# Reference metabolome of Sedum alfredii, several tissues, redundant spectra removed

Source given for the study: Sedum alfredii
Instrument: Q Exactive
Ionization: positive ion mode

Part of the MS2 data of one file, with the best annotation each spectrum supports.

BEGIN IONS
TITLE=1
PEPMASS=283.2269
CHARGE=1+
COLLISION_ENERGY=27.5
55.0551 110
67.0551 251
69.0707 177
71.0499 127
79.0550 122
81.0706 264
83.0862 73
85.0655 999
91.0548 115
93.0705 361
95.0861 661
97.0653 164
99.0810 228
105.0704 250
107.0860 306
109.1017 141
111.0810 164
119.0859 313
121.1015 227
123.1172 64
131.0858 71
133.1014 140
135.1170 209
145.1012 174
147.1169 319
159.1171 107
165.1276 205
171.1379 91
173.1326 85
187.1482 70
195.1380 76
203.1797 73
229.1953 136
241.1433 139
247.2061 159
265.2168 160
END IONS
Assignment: Level 3: related to FA 18:3;O, with -C (-12.0000 Da). Ion C17H31O3+, neutral C17H30O3. The formula is firmer than the structure.
Peak formulas, by exact mass: 55.0551 C4H7+; 67.0551 C5H7+; 69.0707 C5H9+; 71.0499 C4H7O+; 79.0550 C6H7+; 81.0706 C6H9+; 83.0862 C6H11+; 85.0655 C5H9O+ loss of C12H22O2; 91.0548 C7H7+ loss of C10H24O3; 93.0705 C7H9+ loss of C10H22O3; 95.0861 C7H11+ loss of C10H20O3; 97.0653 C6H9O+ loss of C11H22O2; 99.0810 C6H11O+ loss of C11H20O2; 105.0704 C8H9+ loss of C9H22O3; 107.0860 C8H11+ loss of C9H20O3; 109.1017 C8H13+ loss of C9H18O3; 111.0810 C7H11O+ loss of C10H20O2; 119.0859 C9H11+ loss of C8H20O3; 121.1015 C9H13+ loss of C8H18O3; 123.1172 C9H15+ loss of C8H16O3; 131.0858 C10H11+ loss of C7H20O3; 133.1014 C10H13+ loss of C7H18O3; 135.1170 C10H15+ loss of C7H16O3; 145.1012 C11H13+ loss of C6H18O3; 147.1169 C11H15+ loss of C6H16O3; 165.1276 C11H17O+ loss of C6H14O2; 265.2168 C17H29O2+ loss of H2O

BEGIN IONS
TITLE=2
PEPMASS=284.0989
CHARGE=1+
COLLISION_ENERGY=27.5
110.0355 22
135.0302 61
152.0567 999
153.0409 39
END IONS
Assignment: C10H14N5O5+; most likely C10H13N5O5 as [M+H]+. No structure assigned.
Peak formulas, by exact mass: 152.0567 C5H6N5O+ loss of C5H8O4
Chance of each structure for C10H13N5O5 [M+H]+: Guanosine, Nc1nc2c(ncn2C2OC(CO)C(O)C2O)c(=O)[nH]1, p=0.43; other, p=0.57

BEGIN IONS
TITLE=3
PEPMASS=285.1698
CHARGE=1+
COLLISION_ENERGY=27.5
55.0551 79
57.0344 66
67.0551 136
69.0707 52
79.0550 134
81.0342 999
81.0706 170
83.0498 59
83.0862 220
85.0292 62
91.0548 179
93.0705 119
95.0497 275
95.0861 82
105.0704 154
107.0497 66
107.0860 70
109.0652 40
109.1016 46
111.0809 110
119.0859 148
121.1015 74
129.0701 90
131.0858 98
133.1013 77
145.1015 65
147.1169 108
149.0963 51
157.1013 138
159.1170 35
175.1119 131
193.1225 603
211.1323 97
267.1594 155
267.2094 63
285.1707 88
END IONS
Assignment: C15H25O5+; most likely C15H24O5 as [M+H]+. No structure assigned. Likely class: Fatty Acyls.
Peak formulas, by exact mass: 55.0551 C4H7+; 57.0344 C3H5O+; 67.0551 C5H7+; 69.0707 C5H9+; 79.0550 C6H7+; 81.0342 C5H5O+; 81.0706 C6H9+; 83.0498 C5H7O+; 83.0862 C6H11+; 85.0292 C4H5O2+; 91.0548 C7H7+ loss of C8H18O5; 93.0705 C7H9+ loss of C8H16O5; 95.0497 C6H7O+ loss of C9H18O4; 95.0861 C7H11+ loss of C8H14O5; 105.0704 C8H9+ loss of C7H16O5; 107.0497 C7H7O+ loss of C8H18O4; 107.0860 C8H11+ loss of C7H14O5; 109.0652 C7H9O+ loss of C8H16O4; 109.1016 C8H13+ loss of C7H12O5; 111.0809 C7H11O+ loss of C8H14O4; 119.0859 C9H11+ loss of C6H14O5; 121.1015 C9H13+ loss of C6H12O5; 129.0701 C10H9+ loss of C5H16O5; 131.0858 C10H11+ loss of C5H14O5; 133.1013 C10H13+ loss of C5H12O5; 145.1015 C11H13+ loss of C4H12O5; 147.1169 C11H15+ loss of C4H10O5; 149.0963 C10H13O+ loss of C5H12O4; 157.1013 C12H13+ loss of C3H12O5; 175.1119 C12H15O+ loss of C3H10O4; 193.1225 C12H17O2+ loss of C3H8O3; 267.1594 C15H23O4+ loss of H2O; 285.1707 C15H25O5+ (precursor)
Chance of each structure for C15H24O5 [M+H]+: O=C(CCCCCCCc1ccco1)OCC(O)CO (in silico), p=0.11; CCC=CCC1C(=O)CCC1CC(=O)OCC(O)CO, p=0.10; other, p=0.79

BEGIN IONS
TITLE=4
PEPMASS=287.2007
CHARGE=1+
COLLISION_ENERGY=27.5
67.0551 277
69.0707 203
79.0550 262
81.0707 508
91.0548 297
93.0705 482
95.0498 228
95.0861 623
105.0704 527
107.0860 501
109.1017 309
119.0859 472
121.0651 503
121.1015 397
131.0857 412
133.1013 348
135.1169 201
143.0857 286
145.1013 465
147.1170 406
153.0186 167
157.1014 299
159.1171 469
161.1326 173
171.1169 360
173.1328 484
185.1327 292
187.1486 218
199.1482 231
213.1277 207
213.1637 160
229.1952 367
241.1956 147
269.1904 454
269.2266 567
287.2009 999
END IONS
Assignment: Composition C19H27O2+; not identified further.
Peak formulas, by exact mass: 67.0551 C5H7+; 69.0707 C5H9+; 79.0550 C6H7+; 81.0707 C6H9+; 91.0548 C7H7+ loss of C12H20O2; 93.0705 C7H9+ loss of C12H18O2; 95.0498 C6H7O+ loss of C13H20O; 95.0861 C7H11+ loss of C12H16O2; 105.0704 C8H9+ loss of C11H18O2; 107.0860 C8H11+ loss of C11H16O2; 109.1017 C8H13+ loss of C11H14O2; 119.0859 C9H11+ loss of C10H16O2; 121.0651 C8H9O+ loss of C11H18O; 121.1015 C9H13+ loss of C10H14O2; 131.0857 C10H11+ loss of C9H16O2; 133.1013 C10H13+ loss of C9H14O2; 135.1169 C10H15+ loss of C9H12O2; 143.0857 C11H11+ loss of C8H16O2; 145.1013 C11H13+ loss of C8H14O2; 147.1170 C11H15+ loss of C8H12O2; 157.1014 C12H13+ loss of C7H14O2; 159.1171 C12H15+ loss of C7H12O2; 161.1326 C12H17+ loss of C7H10O2; 171.1169 C13H15+ loss of C6H12O2; 173.1328 C13H17+ loss of C6H10O2; 185.1327 C14H17+ loss of C5H10O2; 187.1486 C14H19+ loss of C5H8O2; 199.1482 C15H19+ loss of C4H8O2; 213.1277 C15H17O+ loss of C4H10O; 213.1637 C16H21+ loss of C3H6O2; 229.1952 C17H25+ loss of C2H2O2; 241.1956 C18H25+ loss of CH2O2; 269.1904 C19H25O+ loss of H2O; 287.2009 C19H27O2+ (precursor)

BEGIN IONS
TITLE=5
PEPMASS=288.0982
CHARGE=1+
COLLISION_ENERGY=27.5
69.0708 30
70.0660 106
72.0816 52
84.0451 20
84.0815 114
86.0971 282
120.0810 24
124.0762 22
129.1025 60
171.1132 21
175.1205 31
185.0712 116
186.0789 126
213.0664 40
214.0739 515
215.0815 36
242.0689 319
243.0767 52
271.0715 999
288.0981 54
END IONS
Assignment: C14H14N3O4+; most likely C14H13N3O4 as [M+H]+. No structure assigned.
Peak formulas, by exact mass: 70.0660 C4H8N+; 185.0712 C11H9N2O+ loss of C3H5NO3; 186.0789 C11H10N2O+•; 213.0664 C12H9N2O2+ loss of C2H5NO2; 214.0739 C12H10N2O2+•; 242.0689 C13H10N2O3+•; 243.0767 C13H11N2O3+ loss of CH3NO; 271.0715 C14H11N2O4+ loss of NH3; 288.0981 C14H14N3O4+ (precursor)

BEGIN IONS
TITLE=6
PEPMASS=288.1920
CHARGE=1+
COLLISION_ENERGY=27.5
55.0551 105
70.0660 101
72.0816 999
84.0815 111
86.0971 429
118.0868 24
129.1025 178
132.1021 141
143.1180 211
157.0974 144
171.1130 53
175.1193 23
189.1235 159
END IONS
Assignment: C13H26N3O4+; most likely C13H25N3O4 as [M+H]+. No structure assigned.
Peak formulas, by exact mass: 55.0551 C4H7+; 70.0660 C4H8N+; 72.0816 C4H10N+; 84.0815 C5H10N+; 86.0971 C5H12N+; 129.1025 C6H13N2O+ loss of C7H13NO3; 132.1021 C6H14NO2+ loss of C7H12N2O2; 143.1180 C7H15N2O+ loss of C6H11NO3; 157.0974 C7H13N2O2+ loss of C6H13NO2; 171.1130 C8H15N2O2+ loss of C5H11NO2; 189.1235 C8H17N2O3+ loss of C5H9NO
Chance of each structure for C13H25N3O4 [M+H]+: Val-Gly-Ile, CCC(C)C(NC(=O)CNC(=O)C(N)C(C)C)C(=O)O, p=0.36; Val-Gly-Leu, CC(C)CC(NC(=O)CNC(=O)C(N)C(C)C)C(=O)O, p=0.09; other, p=0.55

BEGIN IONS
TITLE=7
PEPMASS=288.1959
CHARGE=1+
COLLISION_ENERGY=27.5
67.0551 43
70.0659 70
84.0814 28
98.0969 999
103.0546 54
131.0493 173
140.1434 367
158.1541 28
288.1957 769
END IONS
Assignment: Composition C18H26NO2+; not identified further.
Peak formulas, by exact mass: 67.0551 C5H7+; 70.0659 C4H8N+; 98.0969 C6H12N+ loss of C12H14O2; 103.0546 C8H7+ loss of C10H19NO2; 131.0493 C9H7O+ loss of C9H19NO; 140.1434 C9H18N+ loss of C9H8O2; 288.1957 C18H26NO2+ (precursor)

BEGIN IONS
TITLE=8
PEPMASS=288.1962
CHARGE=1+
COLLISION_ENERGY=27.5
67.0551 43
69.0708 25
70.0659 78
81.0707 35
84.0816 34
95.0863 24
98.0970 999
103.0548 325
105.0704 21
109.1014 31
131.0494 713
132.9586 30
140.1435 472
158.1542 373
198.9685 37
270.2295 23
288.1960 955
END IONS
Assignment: Composition C18H26NO2+; not identified further.
Peak formulas, by exact mass: 67.0551 C5H7+; 70.0659 C4H8N+; 98.0970 C6H12N+ loss of C12H14O2; 103.0548 C8H7+ loss of C10H19NO2; 131.0494 C9H7O+ loss of C9H19NO; 140.1435 C9H18N+ loss of C9H8O2; 158.1542 C9H20NO+ loss of C9H6O; 288.1960 C18H26NO2+ (precursor)

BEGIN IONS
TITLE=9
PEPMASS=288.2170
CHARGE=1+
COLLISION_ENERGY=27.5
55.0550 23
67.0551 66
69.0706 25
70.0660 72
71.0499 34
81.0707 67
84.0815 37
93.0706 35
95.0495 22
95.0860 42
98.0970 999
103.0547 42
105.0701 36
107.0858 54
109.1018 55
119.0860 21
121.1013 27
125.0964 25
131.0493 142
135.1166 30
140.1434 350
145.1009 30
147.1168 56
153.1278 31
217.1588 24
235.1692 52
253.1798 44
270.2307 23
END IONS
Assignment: Composition C15H30NO4+; not identified further.
Peak formulas, by exact mass: 67.0551 C5H7+; 81.0707 C6H9+; 95.0860 C7H11+ loss of C8H19NO4; 103.0547 C8H7+ loss of C7H23NO4; 107.0858 C8H11+ loss of C7H19NO4; 109.1018 C8H13+ loss of C7H17NO4; 131.0493 C9H7O+ loss of C6H23NO3; 147.1168 C11H15+ loss of C4H15NO4; 235.1692 C15H23O2+ loss of 2 H2O + NH3; 253.1798 C15H25O3+ loss of H2O + NH3

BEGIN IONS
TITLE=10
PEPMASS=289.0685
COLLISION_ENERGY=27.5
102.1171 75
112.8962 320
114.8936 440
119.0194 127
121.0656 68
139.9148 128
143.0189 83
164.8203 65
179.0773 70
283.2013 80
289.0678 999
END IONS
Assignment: Unassigned.

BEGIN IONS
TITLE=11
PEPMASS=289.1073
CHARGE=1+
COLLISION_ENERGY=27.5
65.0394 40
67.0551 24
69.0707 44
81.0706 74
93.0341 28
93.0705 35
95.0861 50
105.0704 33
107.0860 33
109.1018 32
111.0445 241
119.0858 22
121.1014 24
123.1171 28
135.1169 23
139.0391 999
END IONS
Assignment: C16H17O5+; most likely C16H16O5 as [M+H]+. No structure assigned.
Peak formulas, by exact mass: 65.0394 C5H5+; 69.0707 C5H9+; 81.0706 C6H9+; 95.0861 C7H11+ loss of C9H6O5; 111.0445 C6H7O2+ loss of C10H10O3; 139.0391 C7H7O3+ loss of C9H10O2

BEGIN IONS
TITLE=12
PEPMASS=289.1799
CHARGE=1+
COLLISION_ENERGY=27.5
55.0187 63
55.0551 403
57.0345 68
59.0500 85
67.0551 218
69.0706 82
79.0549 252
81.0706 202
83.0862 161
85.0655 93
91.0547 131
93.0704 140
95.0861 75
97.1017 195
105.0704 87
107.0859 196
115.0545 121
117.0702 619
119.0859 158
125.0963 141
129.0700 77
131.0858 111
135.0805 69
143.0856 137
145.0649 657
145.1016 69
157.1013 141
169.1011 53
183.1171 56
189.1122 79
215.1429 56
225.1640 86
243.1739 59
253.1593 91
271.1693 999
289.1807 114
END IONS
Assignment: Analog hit: FA 18:2;O3 | [M+H-2H2O]+ | delta -4.0313 | -H4. Ion formula C18H25O3+. The link is tentative.
Peak formulas, by exact mass: 55.0187 C3H3O+; 55.0551 C4H7+; 67.0551 C5H7+; 69.0706 C5H9+; 79.0549 C6H7+; 81.0706 C6H9+; 83.0862 C6H11+; 91.0547 C7H7+ loss of C11H18O3; 93.0704 C7H9+ loss of C11H16O3; 95.0861 C7H11+ loss of C11H14O3; 97.1017 C7H13+ loss of C11H12O3; 105.0704 C8H9+ loss of C10H16O3; 107.0859 C8H11+ loss of C10H14O3; 115.0545 C9H7+ loss of C9H18O3; 117.0702 C9H9+ loss of C9H16O3; 119.0859 C9H11+ loss of C9H14O3; 125.0963 C8H13O+ loss of C10H12O2; 129.0700 C10H9+ loss of C8H16O3; 131.0858 C10H11+ loss of C8H14O3; 135.0805 C9H11O+ loss of C9H14O2; 143.0856 C11H11+ loss of C7H14O3; 145.0649 C10H9O+ loss of C8H16O2; 145.1016 C11H13+ loss of C7H12O3; 157.1013 C12H13+ loss of C6H12O3; 169.1011 C13H13+ loss of C5H12O3; 183.1171 C14H15+ loss of C4H10O3; 225.1640 C17H21+ loss of CH2O2 + H2O; 253.1593 C18H21O+ loss of 2 H2O; 271.1693 C18H23O2+ loss of H2O; 289.1807 C18H25O3+ (precursor)

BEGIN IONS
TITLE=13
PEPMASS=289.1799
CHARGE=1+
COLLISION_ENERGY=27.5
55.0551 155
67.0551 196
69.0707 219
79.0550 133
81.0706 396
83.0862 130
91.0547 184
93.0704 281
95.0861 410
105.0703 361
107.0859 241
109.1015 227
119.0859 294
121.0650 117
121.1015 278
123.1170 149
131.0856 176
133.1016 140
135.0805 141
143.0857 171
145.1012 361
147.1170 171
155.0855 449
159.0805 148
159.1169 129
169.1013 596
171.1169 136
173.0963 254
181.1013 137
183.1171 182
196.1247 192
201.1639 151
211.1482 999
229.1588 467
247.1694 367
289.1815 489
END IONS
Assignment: Composition C18H25O3+; not identified further.
Peak formulas, by exact mass: 55.0551 C4H7+; 67.0551 C5H7+; 69.0707 C5H9+; 79.0550 C6H7+; 81.0706 C6H9+; 83.0862 C6H11+; 91.0547 C7H7+ loss of C11H18O3; 93.0704 C7H9+ loss of C11H16O3; 95.0861 C7H11+ loss of C11H14O3; 105.0703 C8H9+ loss of C10H16O3; 107.0859 C8H11+ loss of C10H14O3; 109.1015 C8H13+ loss of C10H12O3; 119.0859 C9H11+ loss of C9H14O3; 121.0650 C8H9O+ loss of C10H16O2; 121.1015 C9H13+ loss of C9H12O3; 123.1170 C9H15+ loss of C9H10O3; 131.0856 C10H11+ loss of C8H14O3; 133.1016 C10H13+ loss of C8H12O3; 135.0805 C9H11O+ loss of C9H14O2; 143.0857 C11H11+ loss of C7H14O3; 145.1012 C11H13+ loss of C7H12O3; 147.1170 C11H15+ loss of C7H10O3; 155.0855 C12H11+ loss of C6H14O3; 159.0805 C11H11O+ loss of C7H14O2; 159.1169 C12H15+ loss of C6H10O3; 169.1013 C13H13+ loss of C5H12O3; 171.1169 C13H15+ loss of C5H10O3; 173.0963 C12H13O+ loss of C6H12O2; 183.1171 C14H15+ loss of C4H10O3; 196.1247 C15H16+•; 201.1639 C15H21+ loss of C3H4O3; 211.1482 C16H19+ loss of C2H6O3; 229.1588 C16H21O+ loss of C2H4O2; 247.1694 C16H23O2+ loss of C2H2O; 289.1815 C18H25O3+ (precursor)

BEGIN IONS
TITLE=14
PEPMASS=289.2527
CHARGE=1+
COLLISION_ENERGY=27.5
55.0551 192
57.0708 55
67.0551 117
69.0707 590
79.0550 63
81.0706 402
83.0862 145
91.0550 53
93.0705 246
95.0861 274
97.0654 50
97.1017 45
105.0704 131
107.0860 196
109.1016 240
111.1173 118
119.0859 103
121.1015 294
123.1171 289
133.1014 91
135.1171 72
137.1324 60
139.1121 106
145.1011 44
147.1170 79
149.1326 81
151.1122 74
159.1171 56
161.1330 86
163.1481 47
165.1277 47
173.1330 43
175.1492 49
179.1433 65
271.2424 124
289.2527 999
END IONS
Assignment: Composition C20H33O+; not identified further.
Peak formulas, by exact mass: 55.0551 C4H7+; 57.0708 C4H9+; 67.0551 C5H7+; 69.0707 C5H9+; 79.0550 C6H7+; 81.0706 C6H9+; 83.0862 C6H11+; 91.0550 C7H7+ loss of C13H26O; 93.0705 C7H9+ loss of C13H24O; 95.0861 C7H11+ loss of C13H22O; 97.0654 C6H9O+ loss of C14H24; 97.1017 C7H13+ loss of C13H20O; 105.0704 C8H9+ loss of C12H24O; 107.0860 C8H11+ loss of C12H22O; 109.1016 C8H13+ loss of C12H20O; 111.1173 C8H15+ loss of C12H18O; 119.0859 C9H11+ loss of C11H22O; 121.1015 C9H13+ loss of C11H20O; 123.1171 C9H15+ loss of C11H18O; 133.1014 C10H13+ loss of C10H20O; 135.1171 C10H15+ loss of C10H18O; 137.1324 C10H17+ loss of C10H16O; 139.1121 C9H15O+ loss of C11H18; 145.1011 C11H13+ loss of C9H20O; 147.1170 C11H15+ loss of C9H18O; 149.1326 C11H17+ loss of C9H16O; 151.1122 C10H15O+ loss of C10H18; 159.1171 C12H15+ loss of C8H18O; 161.1330 C12H17+ loss of C8H16O; 163.1481 C12H19+ loss of C8H14O; 165.1277 C11H17O+ loss of C9H16; 173.1330 C13H17+ loss of C7H16O; 175.1492 C13H19+ loss of C7H14O; 179.1433 C12H19O+ loss of C8H14; 271.2424 C20H31+ loss of H2O; 289.2527 C20H33O+ (precursor)

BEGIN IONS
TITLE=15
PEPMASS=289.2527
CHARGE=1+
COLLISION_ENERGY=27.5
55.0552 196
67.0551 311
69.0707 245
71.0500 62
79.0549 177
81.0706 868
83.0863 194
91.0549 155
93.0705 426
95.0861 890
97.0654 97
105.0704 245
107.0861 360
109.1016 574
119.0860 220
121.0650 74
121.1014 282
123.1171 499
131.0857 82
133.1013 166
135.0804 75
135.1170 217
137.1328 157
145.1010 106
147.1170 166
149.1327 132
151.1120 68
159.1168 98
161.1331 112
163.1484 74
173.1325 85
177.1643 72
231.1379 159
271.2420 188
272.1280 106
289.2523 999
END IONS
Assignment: Composition C20H33O+; not identified further.
Peak formulas, by exact mass: 55.0552 C4H7+; 67.0551 C5H7+; 69.0707 C5H9+; 71.0500 C4H7O+; 79.0549 C6H7+; 81.0706 C6H9+; 83.0863 C6H11+; 91.0549 C7H7+ loss of C13H26O; 93.0705 C7H9+ loss of C13H24O; 95.0861 C7H11+ loss of C13H22O; 97.0654 C6H9O+ loss of C14H24; 105.0704 C8H9+ loss of C12H24O; 107.0861 C8H11+ loss of C12H22O; 109.1016 C8H13+ loss of C12H20O; 119.0860 C9H11+ loss of C11H22O; 121.0650 C8H9O+ loss of C12H24; 121.1014 C9H13+ loss of C11H20O; 123.1171 C9H15+ loss of C11H18O; 131.0857 C10H11+ loss of C10H22O; 133.1013 C10H13+ loss of C10H20O; 135.0804 C9H11O+ loss of C11H22; 135.1170 C10H15+ loss of C10H18O; 137.1328 C10H17+ loss of C10H16O; 145.1010 C11H13+ loss of C9H20O; 147.1170 C11H15+ loss of C9H18O; 149.1327 C11H17+ loss of C9H16O; 151.1120 C10H15O+ loss of C10H18; 159.1168 C12H15+ loss of C8H18O; 161.1331 C12H17+ loss of C8H16O; 163.1484 C12H19+ loss of C8H14O; 173.1325 C13H17+ loss of C7H16O; 177.1643 C13H21+ loss of C7H12O; 271.2420 C20H31+ loss of H2O; 289.2523 C20H33O+ (precursor)

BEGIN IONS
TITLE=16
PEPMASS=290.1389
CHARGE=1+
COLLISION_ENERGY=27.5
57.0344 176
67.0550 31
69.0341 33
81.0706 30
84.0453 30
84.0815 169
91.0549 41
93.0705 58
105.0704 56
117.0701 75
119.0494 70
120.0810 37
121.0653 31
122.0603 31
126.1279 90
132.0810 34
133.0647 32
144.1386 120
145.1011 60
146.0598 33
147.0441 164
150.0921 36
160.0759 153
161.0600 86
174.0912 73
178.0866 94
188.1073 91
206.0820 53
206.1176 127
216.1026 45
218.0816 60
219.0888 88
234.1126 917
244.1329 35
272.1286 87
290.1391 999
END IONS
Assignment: Composition C16H20NO4+; not identified further.
Peak formulas, by exact mass: 57.0344 C3H5O+; 84.0815 C5H10N+; 91.0549 C7H7+ loss of C9H13NO4; 93.0705 C7H9+ loss of C9H11NO4; 105.0704 C8H9+ loss of C8H11NO4; 117.0701 C9H9+ loss of C7H11NO4; 119.0494 C8H7O+ loss of C8H13NO3; 120.0810 C8H10N+ loss of C8H10O4; 126.1279 C8H16N+ loss of C8H4O4; 145.1011 C11H13+ loss of C5H7NO4; 147.0441 C9H7O2+ loss of C7H13NO2; 160.0759 C10H10NO+ loss of C6H10O3; 161.0600 C10H9O2+ loss of C6H11NO2; 174.0912 C11H12NO+ loss of C5H8O3; 178.0866 C10H12NO2+ loss of C6H8O2; 188.1073 C12H14NO+ loss of C4H6O3; 206.0820 C11H12NO3+ loss of C5H8O; 206.1176 C12H16NO2+ loss of C4H4O2; 216.1026 C13H14NO2+ loss of C3H6O2; 218.0816 C12H12NO3+ loss of C4H8O; 234.1126 C13H16NO3+ loss of C3H4O; 272.1286 C16H18NO3+ loss of H2O; 290.1391 C16H20NO4+ (precursor)

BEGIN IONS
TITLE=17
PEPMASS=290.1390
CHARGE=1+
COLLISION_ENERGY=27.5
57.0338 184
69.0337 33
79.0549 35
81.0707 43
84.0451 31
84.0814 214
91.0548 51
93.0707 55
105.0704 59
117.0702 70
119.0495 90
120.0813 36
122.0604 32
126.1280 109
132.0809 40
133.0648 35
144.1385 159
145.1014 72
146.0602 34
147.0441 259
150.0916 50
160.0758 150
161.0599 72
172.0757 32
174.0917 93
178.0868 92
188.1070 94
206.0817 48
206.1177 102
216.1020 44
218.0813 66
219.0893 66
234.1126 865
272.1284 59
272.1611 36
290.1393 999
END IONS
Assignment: Composition C16H20NO4+; not identified further.
Peak formulas, by exact mass: 57.0338 C3H5O+; 79.0549 C6H7+; 81.0707 C6H9+; 84.0814 C5H10N+; 91.0548 C7H7+ loss of C9H13NO4; 93.0707 C7H9+ loss of C9H11NO4; 105.0704 C8H9+ loss of C8H11NO4; 117.0702 C9H9+ loss of C7H11NO4; 119.0495 C8H7O+ loss of C8H13NO3; 120.0813 C8H10N+ loss of C8H10O4; 126.1280 C8H16N+ loss of C8H4O4; 132.0809 C9H10N+ loss of C7H10O4; 133.0648 C9H9O+ loss of C7H11NO3; 145.1014 C11H13+ loss of C5H7NO4; 147.0441 C9H7O2+ loss of C7H13NO2; 150.0916 C9H12NO+ loss of C7H8O3; 160.0758 C10H10NO+ loss of C6H10O3; 161.0599 C10H9O2+ loss of C6H11NO2; 174.0917 C11H12NO+ loss of C5H8O3; 178.0868 C10H12NO2+ loss of C6H8O2; 188.1070 C12H14NO+ loss of C4H6O3; 206.0817 C11H12NO3+ loss of C5H8O; 206.1177 C12H16NO2+ loss of C4H4O2; 216.1020 C13H14NO2+ loss of C3H6O2; 218.0813 C12H12NO3+ loss of C4H8O; 234.1126 C13H16NO3+ loss of C3H4O; 272.1284 C16H18NO3+ loss of H2O; 290.1393 C16H20NO4+ (precursor)

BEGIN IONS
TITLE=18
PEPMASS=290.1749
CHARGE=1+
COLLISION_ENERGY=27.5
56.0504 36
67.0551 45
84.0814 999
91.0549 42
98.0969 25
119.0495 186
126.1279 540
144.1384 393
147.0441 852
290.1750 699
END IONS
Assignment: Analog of Thesinine (O=C(C=Cc1ccc(O)cc1)OCC1CCN2CCCC12); mass difference +2.0157, +H2. So [M+H]+ of C17H23NO3. The link is tentative.
Peak formulas, by exact mass: 67.0551 C5H7+; 84.0814 C5H10N+; 91.0549 C7H7+ loss of C10H17NO3; 98.0969 C6H12N+ loss of C11H12O3; 119.0495 C8H7O+ loss of C9H17NO2; 126.1279 C8H16N+ loss of C9H8O3; 144.1384 C8H18NO+ loss of C9H6O2; 147.0441 C9H7O2+ loss of C8H17NO; 290.1750 C17H24NO3+ (precursor)
